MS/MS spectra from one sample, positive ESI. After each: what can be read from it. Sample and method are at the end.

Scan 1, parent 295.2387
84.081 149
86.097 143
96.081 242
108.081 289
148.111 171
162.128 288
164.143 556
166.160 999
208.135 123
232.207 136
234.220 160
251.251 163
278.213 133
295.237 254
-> Ion formula C17H31N2O2+; adduct and structure open. It comes off at 4.8 min.
Fragment ions: 84.081 = C5H10N+; 86.097 = C5H12N+; 96.081 = C6H10N+; 108.081 = C7H10N+; 162.128 = C11H16N+; 166.160 = C11H20N+; 232.207 = C16H26N+ loss of CH5NO2; 278.213 = C17H28NO2+ loss of NH3; 295.237 = C17H31N2O2+ precursor

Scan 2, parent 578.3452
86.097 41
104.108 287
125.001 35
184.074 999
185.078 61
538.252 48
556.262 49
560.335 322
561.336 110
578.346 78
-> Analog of LPC 18:2; mass difference +58.0055, +C2H2O2. Likely C28H52NO9P, observed as [M+H]+. The scaffold is a hypothesis. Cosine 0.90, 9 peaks. It comes off at 5.0 min.
Fragment ions: 86.097 = C5H12N+; 104.108 = C5H14NO+; 125.001 = C2H6O4P+; 184.074 = C5H15NO4P+; 560.335 = C28H51NO8P+ loss of H2O; 578.346 = C28H53NO9P+ precursor

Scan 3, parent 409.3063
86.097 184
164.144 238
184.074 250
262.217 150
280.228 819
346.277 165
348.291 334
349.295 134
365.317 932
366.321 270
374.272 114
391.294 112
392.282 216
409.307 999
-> Ion formula probably C23H41N2O4+. It comes off at 5.0 min.
Fragment ions: 86.097 = C5H12N+; 164.144 = C11H18N+; 184.074 = C9H12O4+•; 262.217 = C17H28NO+; 280.228 = C17H30NO2+; 348.291 = C22H38NO2+ loss of CH3NO2; 365.317 = C22H41N2O2+ loss of CO2; 374.272 = C23H36NO3+ loss of H2O + NH3; 392.282 = C23H38NO4+ loss of NH3; 409.307 = C23H41N2O4+ precursor

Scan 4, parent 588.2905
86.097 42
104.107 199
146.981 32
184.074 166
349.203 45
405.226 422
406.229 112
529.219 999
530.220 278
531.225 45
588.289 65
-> C26H48NNaO10P+; most likely C26H48NO10P as [M+Na]+. No structure assigned. It comes off at 5.1 min.
Candidates for C26H48NO10P [M+Na]+, with the chance of each: CCCCCC(O)C=CC1C(O)CC(O)C1CC=CCC(=O)OC(CO)COP(=O)([O-])OCC[N+](C)(C)C (in silico): 0.19; not listed: 0.81
Fragment ions: 86.097 = C5H12N+; 104.107 = C5H14NO+; 349.203 = C20H29O5+; 529.219 = C23H39NaO10P+ loss of C3H9N; 588.289 = C26H48NNaO10P+ precursor

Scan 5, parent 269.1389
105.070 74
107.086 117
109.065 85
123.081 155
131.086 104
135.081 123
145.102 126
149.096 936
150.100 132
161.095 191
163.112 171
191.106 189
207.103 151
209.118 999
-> C14H21O5+; most likely C14H20O5 as [M+H]+. No structure assigned. It comes off at 5.1 min.
Candidates for C14H20O5 [M+H]+, with the chance of each: 3,4-dimethyl-5-carboxyethyl-2-furanpentanoic acid, Cc1c(CCCCC(=O)O)oc(CCC(=O)O)c1C: 0.38; CC(=O)C1CCC(C)C2CCC3(C)OOC12C(=O)O3: 0.10; 2-[2-(carboxymethyl)-5-hydroxy-2-adamantyl]acetic acid, O=C(O)CC1(CC(=O)O)C2CC3CC1CC(O)(C3)C2: 0.05; CC1CCC2CC(=O)OC3OC4(C)CCC1C23OO4: 0.04; not listed: 0.43
Fragment ions: 105.070 = C8H9+; 107.086 = C8H11+; 109.065 = C7H9O+; 123.081 = C8H11O+; 131.086 = C10H11+; 135.081 = C9H11O+; 145.102 = C11H13+; 149.096 = C10H13O+; 163.112 = C11H15O+; 207.103 = C12H15O3+ loss of C2H6O2; 209.118 = C12H17O3+ loss of C2H4O2

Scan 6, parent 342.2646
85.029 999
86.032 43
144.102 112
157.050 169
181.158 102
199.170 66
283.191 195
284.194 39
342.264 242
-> [M+H]+ of CAR 12:1, C19H35NO4 (rule-based lipid annotation). It comes off at 5.3 min.
Fragment ions: 85.029 = C4H5O2+; 144.102 = C7H14NO2+; 157.050 = C7H9O4+; 181.158 = C12H21O+; 199.170 = C12H23O2+; 283.191 = C16H27O4+ loss of C3H9N; 342.264 = C19H36NO4+ precursor

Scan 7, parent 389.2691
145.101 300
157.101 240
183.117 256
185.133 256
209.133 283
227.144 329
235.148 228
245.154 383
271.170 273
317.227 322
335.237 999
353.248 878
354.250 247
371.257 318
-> [M+H-2H2O]+, C24H40O6, CC(CCC(=O)O)C1CCC2C3C(O)C(O)C4CC(O)CCC4(C)C3CC(O)C12C, 3alpha,6beta,7beta,12alpha-Tetrahydroxy-5beta-cholan-24-oic Acid [level 2] Could also be 1beta-Hydroxycholic acid (CC(CCC(=O)O)C1CCC2C3C(O)CC4CC(O)CC(O)C4(C)C3CC(O)C12C). Compound class: Steroids and steroid derivatives. It comes off at 5.3 min.
Fragment ions: 145.101 = C11H13+; 157.101 = C12H13+; 183.117 = C14H15+; 185.133 = C14H17+; 209.133 = C16H17+; 227.144 = C16H19O+; 245.154 = C16H21O2+; 271.170 = C18H23O2+; 317.227 = C24H29+ loss of H8O4; 335.237 = C24H31O+ loss of 3 H2O; 353.248 = C24H33O2+ loss of 2 H2O

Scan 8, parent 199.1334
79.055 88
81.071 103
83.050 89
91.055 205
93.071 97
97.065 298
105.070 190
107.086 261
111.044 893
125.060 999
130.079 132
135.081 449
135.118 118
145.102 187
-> C11H19O3+; most likely C11H18O3 as [M+H]+. No structure assigned. It comes off at 5.4 min.
Fragment ions: 79.055 = C6H7+; 81.071 = C6H9+; 83.050 = C5H7O+; 91.055 = C7H7+; 93.071 = C7H9+; 97.065 = C6H9O+; 105.070 = C8H9+ loss of C3H10O3; 107.086 = C8H11+ loss of C3H8O3; 111.044 = C6H7O2+ loss of C5H12O; 125.060 = C7H9O2+ loss of C4H10O; 130.079 = C10H10+•; 135.081 = C9H11O+ loss of C2H8O2; 135.118 = C10H15+ loss of CH2O2 + H2O; 145.102 = C11H13+ loss of 3 H2O

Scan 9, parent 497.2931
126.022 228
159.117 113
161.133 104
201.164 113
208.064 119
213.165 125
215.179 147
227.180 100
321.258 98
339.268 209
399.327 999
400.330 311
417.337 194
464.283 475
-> [M+H-2H2O]+ of C27H48O8S: 5b-Cyprinol sulfate, CC(CCCC(CO)COS(=O)(=O)O)C1CCC2C3C(O)CC4CC(O)CCC4(C)C3CC(O)C12C, or an isomer much like it. Likely class: Steroids and steroid derivatives. It comes off at 5.5 min.
Candidates for C27H48O8S [M+H-2H2O]+, with the chance of each: 5b-Cyprinol sulfate, CC(CCCC(CO)COS(=O)(=O)O)C1CCC2C3C(O)CC4CC(O)CCC4(C)C3CC(O)C12C: 0.29; not listed: 0.71
Fragment ions: 159.117 = C12H15+; 161.133 = C12H17+; 201.164 = C15H21+; 213.165 = C16H21+; 215.179 = C16H23+; 227.180 = C17H23+; 321.258 = C24H33+; 339.268 = C24H35O+; 399.327 = C27H43O2+ loss of H2O4S; 417.337 = C27H45O3+ loss of SO3

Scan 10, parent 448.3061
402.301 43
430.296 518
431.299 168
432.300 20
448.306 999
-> Ion formula C26H42NO5+; adduct and structure open. It comes off at 5.5 min.
Fragment ions: 402.301 = C25H40NO3+ loss of CH2O2; 430.296 = C26H40NO4+ loss of H2O; 448.306 = C26H42NO5+ precursor

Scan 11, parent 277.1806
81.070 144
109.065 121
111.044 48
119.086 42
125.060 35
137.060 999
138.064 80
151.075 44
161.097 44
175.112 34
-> Ion formula C17H25O3+; adduct and structure open. It comes off at 5.6 min.
Fragment ions: 81.070 = C6H9+; 109.065 = C7H9O+; 111.044 = C6H7O2+; 119.086 = C9H11+; 137.060 = C8H9O2+; 151.075 = C9H11O2+; 161.097 = C11H13O+

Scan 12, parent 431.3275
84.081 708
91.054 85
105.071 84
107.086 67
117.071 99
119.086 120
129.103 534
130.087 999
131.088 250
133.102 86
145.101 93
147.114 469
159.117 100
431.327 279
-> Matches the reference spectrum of FA 20:5 amide of lysine: C26H42N2O3, ion [M+H]+. Class: N-acyl amide. It comes off at 5.7 min.
Fragment ions: 84.081 = C5H10N+; 91.054 = C7H7+; 105.071 = C8H9+; 107.086 = C8H11+; 117.071 = C9H9+; 119.086 = C9H11+; 129.103 = C6H13N2O+; 130.087 = C6H12NO2+; 133.102 = C10H13+; 145.101 = C11H13+; 147.114 = C6H15N2O2+; 159.117 = C12H15+; 431.327 = C26H43N2O3+ precursor

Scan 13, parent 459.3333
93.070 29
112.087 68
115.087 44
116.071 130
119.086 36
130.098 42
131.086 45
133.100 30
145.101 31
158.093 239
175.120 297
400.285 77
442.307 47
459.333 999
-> C26H43N4O3+; most likely C26H42N4O3 as [M+H]+. No structure assigned. Likely class: Carboxylic acids and derivatives. It comes off at 5.7 min.
Fragment ions: 93.070 = C7H9+; 112.087 = C5H10N3+; 115.087 = C5H11N2O+; 116.071 = C5H10NO2+; 119.086 = C9H11+; 130.098 = C5H12N3O+; 131.086 = C10H11+; 145.101 = C11H13+; 158.093 = C6H12N3O2+; 175.120 = C6H15N4O2+; 400.285 = C25H38NO3+ loss of CH5N3; 442.307 = C26H40N3O3+ loss of NH3; 459.333 = C26H43N4O3+ precursor

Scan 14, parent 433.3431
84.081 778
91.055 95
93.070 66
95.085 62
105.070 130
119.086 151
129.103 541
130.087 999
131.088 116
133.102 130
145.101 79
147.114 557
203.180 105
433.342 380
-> Lipid FA 20:4 amide of lysine (C26H44N2O3, [M+H]+); chains and positions are not fixed. It comes off at 5.8 min.
Fragment ions: 84.081 = C5H10N+; 91.055 = C7H7+; 93.070 = C7H9+; 95.085 = C7H11+; 105.070 = C8H9+; 119.086 = C9H11+; 129.103 = C6H13N2O+; 130.087 = C6H12NO2+; 133.102 = C10H13+; 145.101 = C11H13+; 147.114 = C6H15N2O2+; 203.180 = C15H23+; 433.342 = C26H45N2O3+ precursor

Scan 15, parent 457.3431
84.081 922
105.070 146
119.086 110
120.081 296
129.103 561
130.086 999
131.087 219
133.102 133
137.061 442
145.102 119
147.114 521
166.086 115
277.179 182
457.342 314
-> C28H45N2O3+; most likely C28H44N2O3 as [M+H]+. No structure assigned. Likely class: Fatty Acyls. It comes off at 5.8 min.
Fragment ions: 84.081 = C5H10N+; 105.070 = C8H9+; 119.086 = C9H11+; 120.081 = C8H10N+; 129.103 = C6H13N2O+; 130.086 = C6H12NO2+; 133.102 = C10H13+; 137.061 = C8H9O2+; 145.102 = C11H13+; 147.114 = C6H15N2O2+; 166.086 = C9H12NO2+; 457.342 = C28H45N2O3+ precursor

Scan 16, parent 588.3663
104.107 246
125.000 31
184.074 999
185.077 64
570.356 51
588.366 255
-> Lipid PC 22:3 (C30H54NO8P, [M+H]+); chains and positions are not fixed. It comes off at 5.8 min.
Fragment ions: 104.107 = C5H14NO+; 184.074 = C5H15NO4P+; 570.356 = C30H53NO7P+ loss of H2O; 588.366 = C30H55NO8P+ precursor

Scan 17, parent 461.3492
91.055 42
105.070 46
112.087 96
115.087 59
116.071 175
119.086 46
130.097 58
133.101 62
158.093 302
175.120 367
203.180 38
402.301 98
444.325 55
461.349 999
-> C26H44N4O3, seen as [M+H]+: FA 20:4 amide of arginine. The chain is known only by its carbons and double bonds. Compound class: N-acyl amide. It comes off at 5.9 min.
Fragment ions: 91.055 = C7H7+; 105.070 = C8H9+; 112.087 = C5H10N3+; 115.087 = C5H11N2O+; 116.071 = C5H10NO2+; 119.086 = C9H11+; 130.097 = C5H12N3O+; 133.101 = C10H13+; 158.093 = C6H12N3O2+; 175.120 = C6H15N4O2+; 203.180 = C15H23+; 402.301 = C25H40NO3+ loss of CH5N3; 444.325 = C26H42N3O3+ loss of NH3; 461.349 = C26H45N4O3+ precursor

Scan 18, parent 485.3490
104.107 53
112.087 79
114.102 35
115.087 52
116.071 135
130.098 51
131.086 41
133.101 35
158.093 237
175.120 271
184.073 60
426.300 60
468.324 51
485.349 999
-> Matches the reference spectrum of FA 22:6 amide of arginine: C28H44N4O3, ion [M+H]+. Belongs to N-acyl amide. It comes off at 5.9 min.
Fragment ions: 112.087 = C5H10N3+; 114.102 = C5H12N3+; 115.087 = C5H11N2O+; 116.071 = C5H10NO2+; 130.098 = C5H12N3O+; 131.086 = C10H11+; 133.101 = C10H13+; 158.093 = C6H12N3O2+; 175.120 = C6H15N4O2+; 468.324 = C28H42N3O3+ loss of NH3; 485.349 = C28H45N4O3+ precursor

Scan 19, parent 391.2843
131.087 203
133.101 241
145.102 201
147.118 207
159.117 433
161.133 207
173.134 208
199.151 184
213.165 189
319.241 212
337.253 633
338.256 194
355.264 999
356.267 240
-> Ion formula C24H39O4+; adduct and structure open. Likely class: Steroids and steroid derivatives. Possibly formed in the source. It comes off at 5.9 min.
Fragment ions: 131.087 = C10H11+; 133.101 = C10H13+; 145.102 = C11H13+; 147.118 = C11H15+; 159.117 = C12H15+; 161.133 = C12H17+; 173.134 = C13H17+; 213.165 = C16H21+; 337.253 = C24H33O+ loss of 3 H2O; 355.264 = C24H35O2+ loss of 2 H2O

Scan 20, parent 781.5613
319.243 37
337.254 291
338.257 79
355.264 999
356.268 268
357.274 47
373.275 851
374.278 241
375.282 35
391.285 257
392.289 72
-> Ion formula C48H77O8+; adduct and structure open. Likely class: Steroids and steroid derivatives. It comes off at 6.0 min.
Fragment ions: 337.254 = C24H33O+; 355.264 = C24H35O2+; 373.275 = C24H37O3+; 391.285 = C24H39O4+

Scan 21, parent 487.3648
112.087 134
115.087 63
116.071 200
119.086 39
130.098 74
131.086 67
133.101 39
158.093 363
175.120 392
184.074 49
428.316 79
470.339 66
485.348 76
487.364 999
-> C28H47N4O3+; most likely C28H46N4O3 as [M+H]+. No structure assigned. Likely class: Carboxylic acids and derivatives. It comes off at 6.0 min.
Fragment ions: 112.087 = C5H10N3+; 115.087 = C5H11N2O+; 116.071 = C5H10NO2+; 119.086 = C9H11+; 130.098 = C5H12N3O+; 131.086 = C10H11+; 158.093 = C6H12N3O2+; 175.120 = C6H15N4O2+; 184.074 = C10H8N4+•; 470.339 = C28H44N3O3+ loss of NH3; 487.364 = C28H47N4O3+ precursor

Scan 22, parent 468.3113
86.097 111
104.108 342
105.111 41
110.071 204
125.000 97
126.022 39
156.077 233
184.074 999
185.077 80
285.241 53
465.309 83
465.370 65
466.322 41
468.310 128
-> lysophosphatidylcholine; LPC 14:0; C22H46NO7P; [M+H]+. The spectrum gives chain length, not branching or attachment site. It comes off at 6.0 min.
Fragment ions: 86.097 = C5H12N+; 104.108 = C5H14NO+; 125.000 = C2H6O4P+; 184.074 = C5H15NO4P+; 468.310 = C22H47NO7P+ precursor

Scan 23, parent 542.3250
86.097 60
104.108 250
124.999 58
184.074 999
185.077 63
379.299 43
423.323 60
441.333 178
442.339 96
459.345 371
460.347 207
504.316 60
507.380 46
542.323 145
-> LPC 20:5, C28H48NO7P, [M+H]+; lysophosphatidylcholine by its class-specific fragments. The chain is known only by its carbons and double bonds. It comes off at 6.1 min.
Fragment ions: 86.097 = C5H12N+; 104.108 = C5H14NO+; 184.074 = C5H15NO4P+; 542.323 = C28H49NO7P+ precursor

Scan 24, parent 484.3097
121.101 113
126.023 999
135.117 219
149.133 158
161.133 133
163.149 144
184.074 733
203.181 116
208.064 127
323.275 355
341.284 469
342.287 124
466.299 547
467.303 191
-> Neutral formula C26H45NO5S ([M+H]+); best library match Taurolithocholic acid, SMILES CC(CCC(=O)NCCS(=O)(=O)O)C1CCC2C3CCC4CC(O)CCC4(C)C3CCC12C. Ambiguous: CC(CCC(=O)NCCS(=O)(=O)O)C1CCC2C3CCC4CCCCC4(C)C3CC(O)C12C fits too. (Steroids and steroid derivatives). It comes off at 6.1 min.
Fragment ions: 121.101 = C9H13+; 126.023 = C2H8NO3S+; 135.117 = C10H15+; 149.133 = C11H17+; 161.133 = C12H17+; 163.149 = C12H19+; 203.181 = C15H23+; 208.064 = C7H14NO4S+; 323.275 = C24H35+; 341.284 = C24H37O+; 466.299 = C26H44NO4S+ loss of H2O

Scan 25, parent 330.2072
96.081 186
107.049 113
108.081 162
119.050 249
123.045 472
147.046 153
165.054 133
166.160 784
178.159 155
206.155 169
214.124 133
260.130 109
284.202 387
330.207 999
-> Ion formula C20H28NO3+; adduct and structure open. It comes off at 6.2 min.
Fragment ions: 96.081 = C6H10N+; 107.049 = C7H7O+; 108.081 = C7H10N+; 119.050 = C8H7O+; 123.045 = C7H7O2+; 166.160 = C11H20N+; 178.159 = C12H20N+; 206.155 = C13H20NO+; 214.124 = C14H16NO+; 284.202 = C19H26NO+ loss of CH2O2; 330.207 = C20H28NO3+ precursor

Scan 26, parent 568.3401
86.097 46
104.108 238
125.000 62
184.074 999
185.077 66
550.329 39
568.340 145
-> LPC 22:6, C30H50NO7P, [M+H]+; lysophosphatidylcholine by its class-specific fragments. It comes off at 6.3 min.
Fragment ions: 86.097 = C5H12N+; 104.108 = C5H14NO+; 125.000 = C2H6O4P+; 184.074 = C5H15NO4P+; 568.340 = C30H51NO7P+ precursor

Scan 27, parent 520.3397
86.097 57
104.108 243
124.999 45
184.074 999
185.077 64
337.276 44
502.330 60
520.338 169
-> Level 3: LPC 18:2 | C26H50NO7P | [M+H]+. It comes off at 6.3 min.
Fragment ions: 86.097 = C5H12N+; 104.108 = C5H14NO+; 184.074 = C5H15NO4P+; 337.276 = C21H37O3+; 502.330 = C26H49NO6P+ loss of H2O; 520.338 = C26H51NO7P+ precursor

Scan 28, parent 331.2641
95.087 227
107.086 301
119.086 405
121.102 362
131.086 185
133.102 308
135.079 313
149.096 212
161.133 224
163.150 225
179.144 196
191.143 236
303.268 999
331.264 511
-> Ion formula C22H35O2+; adduct and structure open. It comes off at 6.4 min.
Fragment ions: 95.087 = C7H11+; 107.086 = C8H11+; 119.086 = C9H11+; 121.102 = C9H13+; 131.086 = C10H11+; 133.102 = C10H13+; 149.096 = C10H13O+; 161.133 = C12H17+; 179.144 = C12H19O+; 303.268 = C21H35O+ loss of CO; 331.264 = C22H35O2+ precursor

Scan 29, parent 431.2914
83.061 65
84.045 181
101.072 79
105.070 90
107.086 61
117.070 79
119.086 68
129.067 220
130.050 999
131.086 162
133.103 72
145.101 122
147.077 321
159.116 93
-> C25H39N2O4+; most likely C25H38N2O4 as [M+H]+. No structure assigned. Likely class: Carboxylic acids and derivatives. It comes off at 6.5 min.
Fragment ions: 83.061 = C4H7N2+; 84.045 = C4H6NO+; 101.072 = C4H9N2O+; 105.070 = C8H9+; 107.086 = C8H11+; 117.070 = C9H9+; 119.086 = C9H11+; 129.067 = C5H9N2O2+; 130.050 = C5H8NO3+; 131.086 = C10H11+; 133.103 = C10H13+; 145.101 = C11H13+; 147.077 = C5H11N2O3+

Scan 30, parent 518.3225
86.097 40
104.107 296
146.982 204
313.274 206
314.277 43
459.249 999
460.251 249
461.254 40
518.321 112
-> Tentative: LPC 16:0 (C24H50NO7P, [M+Na]+). Branching and the place of the chain on the backbone are not determined. (lysophosphatidylcholine). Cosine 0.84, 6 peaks. It comes off at 6.5 min.
Fragment ions: 86.097 = C5H12N+; 104.107 = C5H14NO+; 146.982 = C2H5NaO4P+; 313.274 = C19H37O3+; 459.249 = C21H41NaO7P+ loss of C3H9N; 518.321 = C24H50NNaO7P+ precursor

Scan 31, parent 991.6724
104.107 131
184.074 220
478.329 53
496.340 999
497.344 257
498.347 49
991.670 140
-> Ion formula C48H101N2O14P2+; adduct and structure open. Likely class: Glycerophospholipids. It comes off at 6.5 min.
Fragment ions: 104.107 = C5H14NO+; 184.074 = C5H15NO4P+; 478.329 = C24H49NO6P+; 496.340 = C24H51NO7P+; 991.670 = C48H101N2O14P2+ precursor

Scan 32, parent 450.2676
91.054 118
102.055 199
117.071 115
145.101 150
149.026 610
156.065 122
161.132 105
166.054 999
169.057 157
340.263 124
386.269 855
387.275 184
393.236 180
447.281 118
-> C25H40NO4S+; most likely C25H39NO4S as [M+H]+. No structure assigned. Likely class: Carboxylic acids and derivatives. It comes off at 6.5 min.
Fragment ions: 91.054 = C7H7+; 102.055 = C4H8NO2+; 117.071 = C9H9+; 145.101 = C11H13+; 156.065 = C7H10NO3+; 161.132 = C12H17+; 166.054 = C5H12NO3S+; 169.057 = C8H11NOS+•; 340.263 = C23H34NO+; 386.269 = C24H36NO3+ loss of CH4OS; 393.236 = C22H35NO3S+•

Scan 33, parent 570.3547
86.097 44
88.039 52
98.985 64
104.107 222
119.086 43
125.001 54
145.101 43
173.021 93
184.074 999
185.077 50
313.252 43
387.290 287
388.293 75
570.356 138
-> Fragments are those of a lysophosphatidylcholine. Mass fits LPC 22:5, C30H52NO7P, as [M+H]+. The chain is known only by its carbons and double bonds. It comes off at 6.6 min.
Fragment ions: 86.097 = C5H12N+; 88.039 = C3H6NO2+; 98.985 = H4O4P+; 104.107 = C5H14NO+; 119.086 = C9H11+; 125.001 = C2H6O4P+; 145.101 = C11H13+; 173.021 = C3H10O6P+; 184.074 = C5H15NO4P+; 313.252 = C22H33O+; 387.290 = C25H39O3+; 570.356 = C30H53NO7P+ precursor

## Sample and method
Organism: Kyphosus
Acquired on: maXis
Study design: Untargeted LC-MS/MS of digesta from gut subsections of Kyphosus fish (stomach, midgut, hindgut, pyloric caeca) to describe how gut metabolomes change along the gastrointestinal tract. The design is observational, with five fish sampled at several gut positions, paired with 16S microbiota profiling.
Gut section: midgut 2
Method: polar C18, ESI positive, DDA, maXis HD
Extract: 50% MeOH/H2O
Material: gut digesta
Project: Fishgut Samples from Kona June 2019
